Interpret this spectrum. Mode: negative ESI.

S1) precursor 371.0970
68.9948	38
87.0084	17	C3H3O3-
97.0661	10	C6H9O-
112.9859	100	C2F3O2-
120.0447	10
213.1798	37
287.3221	10
300.9513	20
300.9845	12
Interpretation: The ion is C14H18F3O8-. This ion alone may not settle the call. Retention 14.1 min. CE 28.

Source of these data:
Organism or sample type: Mus musculus
Mass spectrometer: Thermo Q Exactive HF hybrid Orbitrap
Study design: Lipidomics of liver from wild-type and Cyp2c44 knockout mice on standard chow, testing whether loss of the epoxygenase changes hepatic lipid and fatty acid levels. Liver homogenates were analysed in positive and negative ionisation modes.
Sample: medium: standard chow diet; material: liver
Data set: Untargeted lipidomics of WT and Cyp2c44(-/-) mice liver.
Accession: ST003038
